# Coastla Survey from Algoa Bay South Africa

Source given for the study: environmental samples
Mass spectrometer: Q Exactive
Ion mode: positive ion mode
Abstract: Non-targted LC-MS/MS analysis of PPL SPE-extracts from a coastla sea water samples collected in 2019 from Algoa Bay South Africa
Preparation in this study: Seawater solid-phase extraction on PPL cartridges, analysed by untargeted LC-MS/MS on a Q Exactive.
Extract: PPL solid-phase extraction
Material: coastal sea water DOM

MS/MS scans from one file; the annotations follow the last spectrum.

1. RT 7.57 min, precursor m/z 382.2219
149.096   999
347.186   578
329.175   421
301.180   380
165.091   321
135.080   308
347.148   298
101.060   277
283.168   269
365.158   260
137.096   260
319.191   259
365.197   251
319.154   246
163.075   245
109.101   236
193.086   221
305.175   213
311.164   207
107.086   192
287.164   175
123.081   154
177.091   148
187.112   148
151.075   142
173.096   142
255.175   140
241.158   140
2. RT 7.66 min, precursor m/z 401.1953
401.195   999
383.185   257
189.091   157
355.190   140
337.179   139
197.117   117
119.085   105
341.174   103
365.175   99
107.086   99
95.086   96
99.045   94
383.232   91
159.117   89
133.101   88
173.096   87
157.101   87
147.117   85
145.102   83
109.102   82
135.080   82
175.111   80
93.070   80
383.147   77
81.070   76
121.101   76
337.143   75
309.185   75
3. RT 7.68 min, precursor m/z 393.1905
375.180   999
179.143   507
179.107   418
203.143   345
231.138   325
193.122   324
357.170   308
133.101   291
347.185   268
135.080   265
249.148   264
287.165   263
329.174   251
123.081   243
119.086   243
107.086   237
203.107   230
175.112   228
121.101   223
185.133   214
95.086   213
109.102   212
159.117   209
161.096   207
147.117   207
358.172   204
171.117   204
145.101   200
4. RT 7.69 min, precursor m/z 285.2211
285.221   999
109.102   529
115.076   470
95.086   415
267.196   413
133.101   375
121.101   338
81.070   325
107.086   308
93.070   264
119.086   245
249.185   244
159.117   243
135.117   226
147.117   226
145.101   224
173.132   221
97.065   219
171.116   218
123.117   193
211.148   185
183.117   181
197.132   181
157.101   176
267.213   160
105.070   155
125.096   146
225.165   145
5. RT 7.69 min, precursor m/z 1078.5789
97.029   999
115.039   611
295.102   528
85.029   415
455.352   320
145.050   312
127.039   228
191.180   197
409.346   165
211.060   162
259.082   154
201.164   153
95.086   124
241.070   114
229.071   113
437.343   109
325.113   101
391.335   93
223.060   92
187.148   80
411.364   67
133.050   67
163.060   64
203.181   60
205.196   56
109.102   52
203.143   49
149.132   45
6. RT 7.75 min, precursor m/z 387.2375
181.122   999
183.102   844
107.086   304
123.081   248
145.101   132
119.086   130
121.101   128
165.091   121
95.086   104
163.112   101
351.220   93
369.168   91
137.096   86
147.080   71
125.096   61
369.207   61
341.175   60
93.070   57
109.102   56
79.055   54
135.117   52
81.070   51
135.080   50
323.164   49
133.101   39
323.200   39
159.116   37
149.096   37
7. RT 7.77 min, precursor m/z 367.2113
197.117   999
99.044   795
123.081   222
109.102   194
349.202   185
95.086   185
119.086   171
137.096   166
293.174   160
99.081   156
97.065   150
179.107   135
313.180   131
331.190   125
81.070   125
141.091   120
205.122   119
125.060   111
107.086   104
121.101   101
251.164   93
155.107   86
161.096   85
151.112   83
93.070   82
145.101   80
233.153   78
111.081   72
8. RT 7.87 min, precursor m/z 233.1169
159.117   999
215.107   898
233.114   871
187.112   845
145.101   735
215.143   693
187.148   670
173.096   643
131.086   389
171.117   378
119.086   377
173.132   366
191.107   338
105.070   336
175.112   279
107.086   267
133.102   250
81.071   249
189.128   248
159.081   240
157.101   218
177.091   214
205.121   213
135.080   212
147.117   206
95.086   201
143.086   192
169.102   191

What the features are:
1 (382.2219): C20H32NO6+; most likely C20H28O6 as [M+NH4]+. No structure assigned.
Annotated peaks: 365.197 C20H29O6+ (NH3 lost); 347.186 C20H27O5+ (H2O + NH3 lost); 329.175 C20H25O4+ (2 H2O + NH3 lost); 319.191 C19H27O4+ (CH5NO2 lost); 319.154 C18H23O5+ (C2H9NO lost); 311.164 C20H23O3+ (H9NO3 lost); 305.175 C18H25O4+ (C2H7NO2 lost); 301.180 C19H25O3+ (CH7NO3 lost); 287.164 C18H23O3+ (C2H9NO3 lost); 255.175 C18H23O+; 193.086 C11H13O3+; 187.112 C13H15O+; 177.091 C11H13O2+; 173.096 C12H13O+; 165.091 C10H13O2+; 163.075 C10H11O2+; 151.075 C9H11O2+; 149.096 C10H13O+; 137.096 C9H13O+; 123.081 C8H11O+; 109.101 C8H13+; 107.086 C8H11+; 101.060 C5H9O2+
Ranked candidates for C20H28O6 [M+NH4]+: Amarolide, CC1CC(O)C(=O)C2(C)C1CC1OC(=O)CC3C(C)C(=O)C(O)C2C13C (0.12); other (0.88)
2 (401.1953): The ion is C23H29O6+.
Annotated peaks: 401.195 C23H29O6+ (precursor); 383.185 C23H27O5+ (H2O lost); 365.175 C23H25O4+ (2 H2O lost); 355.190 C22H27O4+ (CH2O2 lost); 341.174 C21H25O4+ (C2H4O2 lost); 337.179 C22H25O3+ (CH2O2 + H2O lost); 337.143 C21H21O4+ (C2H8O2 lost); 309.185 C21H25O2+ (C2H4O4 lost); 197.117 C11H17O3+; 189.091 C12H13O2+; 175.111 C12H15O+; 173.096 C12H13O+; 159.117 C12H15+; 157.101 C12H13+; 147.117 C11H15+; 145.102 C11H13+; 133.101 C10H13+; 121.101 C9H13+; 119.085 C9H11+; 109.102 C8H13+; 107.086 C8H11+; 99.045 C5H7O2+; 95.086 C7H11+; 93.070 C7H9+; 81.070 C6H9+
3 (393.1905): C21H29O7+; most likely C21H28O7 as [M+H]+. No structure assigned.
Annotated peaks: 375.180 C21H27O6+ (H2O lost); 357.170 C21H25O5+ (2 H2O lost); 347.185 C20H27O5+ (CH2O2 lost); 329.174 C20H25O4+ (CH2O2 + H2O lost); 287.165 C18H23O3+; 231.138 C15H19O2+; 203.143 C14H19O+; 203.107 C13H15O2+; 193.122 C12H17O2+; 185.133 C14H17+; 179.143 C12H19O+; 179.107 C11H15O2+; 175.112 C12H15O+; 171.117 C13H15+; 161.096 C11H13O+; 159.117 C12H15+; 147.117 C11H15+; 145.101 C11H13+; 133.101 C10H13+; 123.081 C8H11O+; 121.101 C9H13+; 119.086 C9H11+; 109.102 C8H13+; 107.086 C8H11+; 95.086 C7H11+
4 (285.2211): The ion is C20H29O+.
Annotated peaks: 285.221 C20H29O+ (precursor); 225.165 C17H21+ (C3H8O lost); 211.148 C16H19+ (C4H10O lost); 197.132 C15H17+ (C5H12O lost); 183.117 C14H15+; 173.132 C13H17+; 171.116 C13H15+; 159.117 C12H15+; 157.101 C12H13+; 147.117 C11H15+; 145.101 C11H13+; 135.117 C10H15+; 133.101 C10H13+; 125.096 C8H13O+; 123.117 C9H15+; 121.101 C9H13+; 119.086 C9H11+; 109.102 C8H13+; 107.086 C8H11+; 105.070 C8H9+; 97.065 C6H9O+; 95.086 C7H11+; 93.070 C7H9+; 81.070 C6H9+
5 (1078.5789): C52H88NO22+; most likely C52H84O22 as [M+NH4]+. No structure assigned. Likely class: Prenol lipids.
Annotated peaks: 455.352 C30H47O3+; 437.343 C30H45O2+; 411.364 C29H47O+; 409.346 C29H45O+; 325.113 C12H21O10+; 295.102 C11H19O9+; 259.082 C11H15O7+; 229.071 C10H13O6+; 223.060 C11H11O5+; 211.060 C10H11O5+; 205.196 C15H25+; 203.181 C15H23+; 203.143 C14H19O+; 201.164 C15H21+; 191.180 C14H23+; 187.148 C14H19+; 163.060 C6H11O5+; 149.132 C11H17+; 145.050 C6H9O4+; 133.050 C5H9O4+; 127.039 C6H7O3+; 115.039 C5H7O3+; 109.102 C8H13+; 97.029 C5H5O2+; 95.086 C7H11+; 85.029 C4H5O2+
6 (387.2375): C20H35O7+; most likely C20H34O7 as [M+H]+. No structure assigned.
Annotated peaks: 183.102 C10H15O3+; 181.122 C11H17O2+; 165.091 C10H13O2+; 163.112 C11H15O+; 147.080 C10H11O+; 145.101 C11H13+; 137.096 C9H13O+; 135.117 C10H15+; 125.096 C8H13O+; 123.081 C8H11O+; 121.101 C9H13+; 119.086 C9H11+; 109.102 C8H13+; 107.086 C8H11+; 95.086 C7H11+; 93.070 C7H9+; 81.070 C6H9+; 79.055 C6H7+
7 (367.2113): The ion is C20H31O6+.
Annotated peaks: 349.202 C20H29O5+ (H2O lost); 331.190 C20H27O4+ (2 H2O lost); 313.180 C20H25O3+ (3 H2O lost); 293.174 C17H25O4+ (C3H6O2 lost); 251.164 C15H23O3+; 233.153 C15H21O2+; 205.122 C13H17O2+; 197.117 C11H17O3+; 179.107 C11H15O2+; 161.096 C11H13O+; 155.107 C9H15O2+; 151.112 C10H15O+; 145.101 C11H13+; 141.091 C8H13O2+; 137.096 C9H13O+; 125.060 C7H9O2+; 123.081 C8H11O+; 121.101 C9H13+; 119.086 C9H11+; 111.081 C7H11O+; 109.102 C8H13+; 107.086 C8H11+; 99.081 C6H11O+; 99.044 C5H7O2+; 97.065 C6H9O+; 95.086 C7H11+; 93.070 C7H9+; 81.070 C6H9+
8 (233.1169): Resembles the [M+H-H2O]+ spectrum of 7-hydroxy-1,4a-dimethyl-9-oxo-7-propan-2-yl-2,3,4,4b,5,6,10,10a-octahydrophenanthrene-1-carboxylic acid (CC(C)C1(O)C=C2C(=O)CC3C(C)(C(=O)O)CCCC3(C)C2CC1, m/z 317.2111); the precursor differs by -C6H12. 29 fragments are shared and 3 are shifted. That gives C14H17O3+. The formula is firmer than the structure.
Annotated peaks: 215.107 C14H15O2+ (H2O lost); 189.128 C13H17O+ (CO2 lost); 187.112 C13H15O+ (CH2O2 lost); 175.112 C12H15O+ (C2H2O2 lost); 173.096 C12H13O+ (C2H4O2 lost); 171.117 C13H15+ (CH2O3 lost); 169.102 C13H13+ (CH2O2 + H2O lost); 159.117 C12H15+ (C2H2O3 lost); 159.081 C11H11O+ (C3H6O2 lost); 157.101 C12H13+ (C2H4O3 lost); 147.117 C11H15+ (C3H2O3 lost); 145.101 C11H13+ (C3H4O3 lost); 143.086 C11H11+ (C3H6O3 lost); 133.102 C10H13+; 131.086 C10H11+; 119.086 C9H11+; 107.086 C8H11+; 105.070 C8H9+; 95.086 C7H11+; 81.071 C6H9+
